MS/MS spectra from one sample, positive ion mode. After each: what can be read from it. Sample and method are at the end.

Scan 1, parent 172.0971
strong (>30%): 126.0904 [C7H12NO+ (loss of CH2O2)] 172.0980 [C8H14NO3+ precursor]
medium (5-30%): 83.0842
weak (<5%): 88.9548 98.9901 125.9849 129.0726 130.9648 131.9257 132.0087 148.9744 149.9577 153.0941
Likely formula C8H13NO3 ([M+H]+, ion C8H14NO3+). (p = 0.96). Observed at 2.2 min.
Candidates for C8H13NO3 [M+H]+, with the chance of each: Levetiracetam acid, CCC(C(=O)O)N1CCCC1=O: 0.38; not listed: 0.62

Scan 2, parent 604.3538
strong (>30%): 587.3273 [C26H51O14+ (loss of NH3)] 604.3542 [C26H54NO14+ precursor]
medium (5-30%): 87.0430 [C4H7O2+] 89.0595 [C4H9O2+] 111.0440 [C6H7O2+] 133.0861 [C6H13O3+] 155.0701 [C8H11O3+] 177.1128 [C8H17O4+] 305.1635 588.3324
weak (<5%): 83.0501 90.0641 99.0428 112.0496 173.0831 195.1220 199.0945 221.1307 349.1800 393.2189 437.2409 455.2444 499.2711 587.2473 588.2865 589.3374
Likely formula C26H50O14 ([M+NH4]+, ion C26H54NO14+). (p = 0.93). Observed at 2.8 min.

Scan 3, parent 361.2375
strong (>30%): 297.2218 [C21H29O+ (loss of CH2O2 + H2O)] 315.2317 [C21H31O2+ (loss of CH2O2)] 343.2275 [C22H31O3+ (loss of H2O)] 361.2380 [C22H33O4+ precursor]
medium (5-30%): 173.1331 [C13H17+ (loss of C9H16O4)] 255.2113 [C19H27+ (loss of C3H6O4)] 269.1906 [C19H25O+ (loss of C3H8O3)] 279.2109 [C21H27+ (loss of CH6O4)] 298.2249 316.2375 325.2151 [C22H29O2+ (loss of 2 H2O)] 344.2282
weak (<5%): 121.1017 133.1010 145.1004 [C11H13+] 147.1167 157.1010 159.1185 169.1009 171.1179 185.1329 199.1499 227.1795 239.1792 241.1950 253.1930 257.1898 270.1966
Ion formula C22H33O4+; adduct and structure open. (p = 1.00). Observed at 4.7 min.

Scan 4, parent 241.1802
strong (>30%): 241.1802 [C14H25O3+ precursor]
medium (5-30%): 141.1271 [C9H17O+ (loss of C5H8O2)] 181.1579 [C12H21O+ (loss of C2H4O2)]
weak (<5%): 79.0527 81.0695 [C6H9+ (loss of C8H16O3)] 82.0720 83.0480 83.0839 93.0349 98.1030 107.0848 111.0417 121.1004 [C9H13+ (loss of C5H12O3)] 122.1005 123.0785 123.1184 135.1158 [C10H15+ (loss of C4H10O3)] 139.1335 141.8391 142.1319 163.1473 [C12H19+ (loss of C2H6O3)] 177.1639 [C13H21+ (loss of CH2O2 + H2O)] 182.1653 206.0422 223.1702 [C14H23O2+ (loss of H2O)] 228.1215
Ion formula C14H25O3+; adduct and structure open. (p = 0.99). Observed at 4.8 min.

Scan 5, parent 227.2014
strong (>30%): 153.1281 [C10H17O+ (loss of C4H10O)] 191.1798 [C14H23+ (loss of 2 H2O)] 209.1903 [C14H25O+ (loss of H2O)] 227.2010 [C14H27O2+ precursor]
medium (5-30%): 81.0699 [C6H9+ (loss of C8H18O2)] 83.0831 85.0693 93.0699 [C7H9+ (loss of C7H18O2)] 97.0628 97.1020 [C7H13+ (loss of C7H14O2)] 99.0818 99.1158 [C7H15+ (loss of C7H12O2)] 101.0571 111.0792 113.0969 [C7H13O+ (loss of C7H14O)] 114.1336 121.1027 123.1179 127.1500 129.0914 [C7H13O2+ (loss of C7H14)] 139.1081 149.1307 157.1227 [C9H17O2+ (loss of C5H10)] 163.1496 173.1017 192.1838 207.1495 217.1226
Ion formula C14H27O2+; adduct and structure open. (p = 0.99). Observed at 5.3 min.
Candidates for C14H26O2 [M+H]+, with the chance of each: delta-Tetradecalactone, CCCCCCCCCC1CCCC(=O)O1: 0.25; 5-(5-methylnonyl)oxolan-2-one, CCCCC(C)CCCCC1CCC(=O)O1: 0.05; not listed: 0.70

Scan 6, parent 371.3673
strong (>30%): 95.0859 [C7H11+] 149.1323 [C11H17+] 163.1469 371.3689 [C27H47+ precursor]
medium (5-30%): 81.0705 [C6H9+] 96.0890 97.1006 [C7H13+] 109.1033 111.1162 [C8H15+] 123.1182 135.1163 [C10H15+] 137.1342 151.1480 [C11H19+] 165.1641 [C12H21+] 177.1649 179.1813 189.1635 [C14H21+ (loss of C13H26)] 191.1779 203.1787 [C15H23+ (loss of C12H24)] 205.2039 217.1944 [C16H25+ (loss of C11H22)] 219.2112 [C16H27+ (loss of C11H20)] 245.2244 259.2441 261.2574 [C19H33+ (loss of C8H14)] 273.2590 [C20H33+ (loss of C7H14)] 275.2754 315.3098
Ion formula C27H47+; adduct and structure open. Class: Steroids and steroid derivatives. (p = 0.96). Observed at 9.9 min.

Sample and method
Species: Homo sapiens
MS platform: maXis impact HD
Method: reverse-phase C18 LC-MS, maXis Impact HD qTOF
Material: stool (fecal swab)
Extract: 90% ethanol-water
Data set: American Gut Phase 1 - Metabolomics
Keywords: human, stool, fecal, metabolome
MassIVE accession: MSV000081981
